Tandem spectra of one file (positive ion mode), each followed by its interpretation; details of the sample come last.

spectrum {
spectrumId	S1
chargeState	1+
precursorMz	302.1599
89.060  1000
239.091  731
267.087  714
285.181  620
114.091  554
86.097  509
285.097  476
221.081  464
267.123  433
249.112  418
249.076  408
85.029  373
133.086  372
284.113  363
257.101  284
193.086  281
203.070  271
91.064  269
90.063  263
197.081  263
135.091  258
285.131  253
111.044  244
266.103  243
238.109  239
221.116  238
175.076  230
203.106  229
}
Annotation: The ion is C14H24NO6+. Confidence 0.99. Retention time: 2.7 min.
Annotated peaks: m/z 267.123 C14H19O5+ (H2O + NH3 lost); m/z 257.101 C12H17O6+ (C2H7N lost); m/z 249.112 C14H17O4+ (2 H2O + NH3 lost); m/z 239.091 C12H15O5+ (C2H9NO lost); m/z 221.116 C13H17O3+ (CH7NO3 lost); m/z 221.081 C12H13O4+ (C2H11NO2 lost); m/z 203.106 C13H15O2+ (CH9NO4 lost); m/z 203.070 C12H11O3+ (C2H13NO3 lost); m/z 197.081 C10H13O4+ (C4H11NO2 lost); m/z 193.086 C11H13O3+ (C3H11NO3 lost); m/z 175.076 C11H11O2+ (C3H13NO4 lost); m/z 133.086 C6H13O3+ (C8H11NO3 lost); m/z 111.044 C6H7O2+ (C8H17NO4 lost); m/z 89.060 C4H9O2+; m/z 85.029 C4H5O2+

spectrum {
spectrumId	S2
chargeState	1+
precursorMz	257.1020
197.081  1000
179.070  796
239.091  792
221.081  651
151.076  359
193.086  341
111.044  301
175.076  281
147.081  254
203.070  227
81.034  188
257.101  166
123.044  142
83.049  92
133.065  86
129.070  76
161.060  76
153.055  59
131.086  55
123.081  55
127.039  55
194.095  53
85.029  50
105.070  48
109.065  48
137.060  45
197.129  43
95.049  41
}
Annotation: The ion is C12H17O6+. Confidence 1.00. Retention time: 2.7 min.
Annotated peaks: m/z 257.101 C12H17O6+ (precursor); m/z 239.091 C12H15O5+ (H2O lost); m/z 221.081 C12H13O4+ (2 H2O lost); m/z 203.070 C12H11O3+ (3 H2O lost); m/z 197.081 C10H13O4+ (C2H4O2 lost); m/z 193.086 C11H13O3+ (CH2O2 + H2O lost); m/z 179.070 C10H11O3+ (C2H6O3 lost); m/z 175.076 C11H11O2+ (CH6O4 lost); m/z 161.060 C10H9O2+ (C2H8O4 lost); m/z 153.055 C8H9O3+ (C4H8O3 lost); m/z 151.076 C9H11O2+ (C3H6O4 lost); m/z 147.081 C10H11O+ (C2H6O5 lost); m/z 137.060 C8H9O2+ (C4H8O4 lost); m/z 133.065 C9H9O+ (C3H8O5 lost); m/z 131.086 C10H11+ (C2H6O6 lost); m/z 129.070 C10H9+ (C2H8O6 lost); m/z 127.039 C6H7O3+ (C6H10O3 lost); m/z 123.081 C8H11O+ (C4H6O5 lost); m/z 123.044 C7H7O2+ (C5H10O4 lost); m/z 111.044 C6H7O2+ (C6H10O4 lost); m/z 109.065 C7H9O+ (C5H8O5 lost); m/z 105.070 C8H9+ (C4H8O6 lost); m/z 95.049 C6H7O+ (C6H10O5 lost); m/z 85.029 C4H5O2+ (C8H12O4 lost); m/z 83.049 C5H7O+ (C7H10O5 lost); m/z 81.034 C5H5O+ (C7H12O5 lost)

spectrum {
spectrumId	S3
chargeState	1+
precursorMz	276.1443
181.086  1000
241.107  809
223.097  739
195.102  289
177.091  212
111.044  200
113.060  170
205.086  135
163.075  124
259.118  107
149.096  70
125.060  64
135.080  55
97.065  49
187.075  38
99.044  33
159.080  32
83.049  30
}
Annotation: The ion is C12H22NO6+. Confidence 1.00. Retention time: 2.7 min.
Annotated peaks: m/z 259.118 C12H19O6+ (NH3 lost); m/z 241.107 C12H17O5+ (H2O + NH3 lost); m/z 223.097 C12H15O4+ (2 H2O + NH3 lost); m/z 205.086 C12H13O3+ (H9NO3 lost); m/z 195.102 C11H15O3+ (CH7NO3 lost); m/z 181.086 C10H13O3+ (C2H9NO3 lost); m/z 177.091 C11H13O2+ (CH9NO4 lost); m/z 163.075 C10H11O2+ (C2H11NO4 lost); m/z 149.096 C10H13O+ (C2H9NO5 lost); m/z 135.080 C9H11O+ (C3H11NO5 lost); m/z 125.060 C7H9O2+ (C5H13NO4 lost); m/z 113.060 C6H9O2+ (C6H13NO4 lost); m/z 111.044 C6H7O2+ (C6H15NO4 lost); m/z 97.065 C6H9O+ (C6H13NO5 lost)

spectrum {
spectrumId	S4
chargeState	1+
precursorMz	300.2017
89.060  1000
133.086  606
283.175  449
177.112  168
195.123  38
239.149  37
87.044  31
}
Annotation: C12H26O7, seen as [M+NH4]+; assigned to Hexaethylene glycol, OCCOCCOCCOCCOCCOCCO. Likely class: Organooxygen compounds. Confidence 0.95. Retention time: 2.6 min.
Annotated peaks: m/z 283.175 C12H27O7+ (NH3 lost); m/z 133.086 C6H13O3+ (piece *CCOCCOCCO); m/z 89.060 C4H9O2+ (piece *CCOCCO)
Ranked candidates for C12H26O7 [M+NH4]+: Hexaethylene glycol, OCCOCCOCCOCCOCCOCCO: 0.95; none of these: 0.05

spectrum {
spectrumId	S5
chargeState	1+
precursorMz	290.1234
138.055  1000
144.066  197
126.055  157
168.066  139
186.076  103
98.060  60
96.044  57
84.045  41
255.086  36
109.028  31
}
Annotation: The ion is C12H20NO7+. Likely class: Organooxygen compounds. Confidence 1.00. Retention time: 2.7 min.
Annotated peaks: m/z 186.076 C8H12NO4+ (C4H8O3 lost); m/z 168.066 C8H10NO3+ (C4H10O4 lost); m/z 144.066 C6H10NO3+ (C6H10O4 lost); m/z 138.055 C7H8NO2+ (C5H12O5 lost); m/z 126.055 C6H8NO2+ (C6H12O5 lost); m/z 98.060 C5H8NO+ (C7H12O6 lost); m/z 96.044 C5H6NO+ (C7H14O6 lost); m/z 84.045 C4H6NO+

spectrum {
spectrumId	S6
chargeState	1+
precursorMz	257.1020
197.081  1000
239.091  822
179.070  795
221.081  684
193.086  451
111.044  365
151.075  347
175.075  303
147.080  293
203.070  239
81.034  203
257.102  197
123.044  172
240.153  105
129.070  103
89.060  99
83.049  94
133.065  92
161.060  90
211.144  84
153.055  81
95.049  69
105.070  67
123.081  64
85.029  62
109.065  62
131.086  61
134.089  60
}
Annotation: The ion is C12H17O6+. Confidence 1.00. Retention time: 2.6 min.
Annotated peaks: m/z 257.102 C12H17O6+ (precursor); m/z 239.091 C12H15O5+ (H2O lost); m/z 221.081 C12H13O4+ (2 H2O lost); m/z 203.070 C12H11O3+ (3 H2O lost); m/z 197.081 C10H13O4+ (C2H4O2 lost); m/z 193.086 C11H13O3+ (CH2O2 + H2O lost); m/z 179.070 C10H11O3+ (C2H6O3 lost); m/z 175.075 C11H11O2+ (CH6O4 lost); m/z 161.060 C10H9O2+ (C2H8O4 lost); m/z 153.055 C8H9O3+ (C4H8O3 lost); m/z 151.075 C9H11O2+ (C3H6O4 lost); m/z 147.080 C10H11O+ (C2H6O5 lost); m/z 133.065 C9H9O+ (C3H8O5 lost); m/z 131.086 C10H11+ (C2H6O6 lost); m/z 129.070 C10H9+ (C2H8O6 lost); m/z 123.081 C8H11O+ (C4H6O5 lost); m/z 123.044 C7H7O2+ (C5H10O4 lost); m/z 111.044 C6H7O2+ (C6H10O4 lost); m/z 109.065 C7H9O+ (C5H8O5 lost); m/z 105.070 C8H9+ (C4H8O6 lost); m/z 95.049 C6H7O+ (C6H10O5 lost); m/z 89.060 C4H9O2+ (C8H8O4 lost); m/z 85.029 C4H5O2+ (C8H12O4 lost); m/z 83.049 C5H7O+ (C7H10O5 lost); m/z 81.034 C5H5O+ (C7H12O5 lost)

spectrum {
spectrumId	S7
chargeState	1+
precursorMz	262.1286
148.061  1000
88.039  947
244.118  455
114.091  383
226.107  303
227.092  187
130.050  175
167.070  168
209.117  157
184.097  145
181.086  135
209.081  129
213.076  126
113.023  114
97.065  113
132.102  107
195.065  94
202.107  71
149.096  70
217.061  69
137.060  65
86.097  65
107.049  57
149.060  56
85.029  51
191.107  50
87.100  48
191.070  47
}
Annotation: Likely formula C11H19NO6 ([M+H]+, ion C11H20NO6+). Confidence 0.96. Retention time: 2.6 min.
Annotated peaks: m/z 244.118 C11H18NO5+ (H2O lost); m/z 227.092 C11H15O5+ (H2O + NH3 lost); m/z 226.107 C11H16NO4+ (2 H2O lost); m/z 213.076 C10H13O5+ (CH7NO lost); m/z 209.081 C11H13O4+ (2 H2O + NH3 lost); m/z 202.107 C9H16NO4+ (C2H4O2 lost); m/z 195.065 C10H11O4+ (CH9NO2 lost); m/z 191.070 C11H11O3+ (H9NO3 lost); m/z 184.097 C9H14NO3+ (C2H6O3 lost); m/z 181.086 C10H13O3+ (CH7NO3 lost); m/z 167.070 C9H11O3+ (C2H9NO3 lost); m/z 149.096 C10H13O+ (CH7NO5 lost); m/z 149.060 C9H9O2+ (C2H11NO4 lost); m/z 148.061 C5H10NO4+ (C6H10O2 lost); m/z 137.060 C8H9O2+ (C3H11NO4 lost); m/z 132.102 C6H14NO2+ (C5H6O4 lost); m/z 130.050 C5H8NO3+ (C6H12O3 lost); m/z 114.091 C6H12NO+ (C5H8O5 lost); m/z 113.023 C5H5O3+ (C6H15NO3 lost); m/z 107.049 C7H7O+ (C4H13NO5 lost); m/z 97.065 C6H9O+ (C5H11NO5 lost); m/z 88.039 C3H6NO2+ (C8H14O4 lost); m/z 86.097 C5H12N+ (C6H8O6 lost); m/z 85.029 C4H5O2+ (C7H15NO4 lost)

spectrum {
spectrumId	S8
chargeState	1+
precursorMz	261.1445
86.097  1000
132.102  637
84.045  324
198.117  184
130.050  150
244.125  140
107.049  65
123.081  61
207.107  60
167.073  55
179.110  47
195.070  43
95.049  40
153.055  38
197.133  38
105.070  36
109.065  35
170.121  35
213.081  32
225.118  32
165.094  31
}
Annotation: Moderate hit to gamma-Glutamylleucine, OC(CCC(N)C(=O)O)=NC(CC(C)C)C(=O)O; C11H20N2O5 as [M+H]+. The formula is firmer than the structure. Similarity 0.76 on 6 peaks. Retention time: 2.6 min.
Annotated peaks: m/z 132.102 C6H14NO2+ (C5H7NO3 lost); m/z 130.050 C5H8NO3+ (C6H13NO2 lost); m/z 86.097 C5H12N+ (C6H9NO5 lost); m/z 84.045 C4H6NO+ (C7H15NO4 lost)

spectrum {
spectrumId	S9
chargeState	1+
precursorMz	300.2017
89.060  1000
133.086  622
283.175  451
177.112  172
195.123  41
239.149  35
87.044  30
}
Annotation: C12H26O7, seen as [M+NH4]+; assigned to Hexaethylene glycol, OCCOCCOCCOCCOCCOCCO. Confidence 0.95. Retention time: 2.7 min.
Annotated peaks: m/z 283.175 C12H27O7+ (NH3 lost); m/z 195.123 C8H19O5+ (piece *OCCOCCOCCOCCO); m/z 133.086 C6H13O3+ (piece *CCOCCOCCO); m/z 89.060 C4H9O2+ (piece *CCOCCO)
Ranked candidates for C12H26O7 [M+NH4]+: Hexaethylene glycol, OCCOCCOCCOCCOCCOCCO: 0.95; none of these: 0.05

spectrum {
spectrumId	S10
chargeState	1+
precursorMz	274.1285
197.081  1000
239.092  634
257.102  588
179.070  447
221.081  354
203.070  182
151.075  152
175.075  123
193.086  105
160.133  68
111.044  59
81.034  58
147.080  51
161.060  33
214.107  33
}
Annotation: The ion is C12H20NO6+. Confidence 1.00. Retention time: 2.7 min.
Annotated peaks: m/z 257.102 C12H17O6+ (NH3 lost); m/z 239.092 C12H15O5+ (H2O + NH3 lost); m/z 221.081 C12H13O4+ (2 H2O + NH3 lost); m/z 203.070 C12H11O3+ (H9NO3 lost); m/z 197.081 C10H13O4+ (C2H7NO2 lost); m/z 193.086 C11H13O3+ (CH7NO3 lost); m/z 179.070 C10H11O3+ (C2H9NO3 lost); m/z 175.075 C11H11O2+ (CH9NO4 lost); m/z 160.133 C8H18NO2+ (C4H2O4 lost); m/z 151.075 C9H11O2+ (C3H9NO4 lost); m/z 147.080 C10H11O+ (C2H9NO5 lost); m/z 111.044 C6H7O2+ (C6H13NO4 lost); m/z 81.034 C5H5O+ (C7H15NO5 lost)

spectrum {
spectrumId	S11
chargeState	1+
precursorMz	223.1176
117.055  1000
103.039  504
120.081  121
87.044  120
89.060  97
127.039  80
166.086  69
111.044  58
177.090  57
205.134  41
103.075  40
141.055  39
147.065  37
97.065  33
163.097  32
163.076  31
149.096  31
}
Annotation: Level 4: C9H18O6 | [M+H]+. Retention time: 2.7 min.
Annotated peaks: m/z 127.039 C6H7O3+ (C3H12O3 lost); m/z 117.055 C5H9O3+ (C4H10O3 lost); m/z 111.044 C6H7O2+ (C3H12O4 lost); m/z 103.075 C5H11O2+ (C4H8O4 lost); m/z 103.039 C4H7O3+ (C5H12O3 lost); m/z 89.060 C4H9O2+ (C5H10O4 lost); m/z 87.044 C4H7O2+ (C5H12O4 lost)

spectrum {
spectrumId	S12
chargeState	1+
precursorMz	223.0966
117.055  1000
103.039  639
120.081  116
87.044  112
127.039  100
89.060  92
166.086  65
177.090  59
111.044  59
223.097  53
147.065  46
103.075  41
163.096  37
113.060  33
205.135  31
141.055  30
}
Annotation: Level 4: C12H15O4+. Retention time: 2.7 min.
Annotated peaks: m/z 223.097 C12H15O4+ (precursor); m/z 147.065 C6H11O4+ (C6H4 lost); m/z 127.039 C6H7O3+ (C6H8O lost); m/z 117.055 C5H9O3+ (C7H6O lost); m/z 111.044 C6H7O2+ (C6H8O2 lost); m/z 103.075 C5H11O2+ (C7H4O2 lost); m/z 103.039 C4H7O3+ (C8H8O lost); m/z 89.060 C4H9O2+ (C8H6O2 lost); m/z 87.044 C4H7O2+ (C8H8O2 lost)

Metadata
Source given for the study: environmental samples
Mass spectrometer: Q Exactive
Study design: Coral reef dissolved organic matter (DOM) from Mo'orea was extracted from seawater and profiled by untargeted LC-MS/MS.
Setting: coral reef, Mo'orea
Material: seawater DOM (PPL extract)
Method: Q Exactive LC-MS/MS, PPL extract
Data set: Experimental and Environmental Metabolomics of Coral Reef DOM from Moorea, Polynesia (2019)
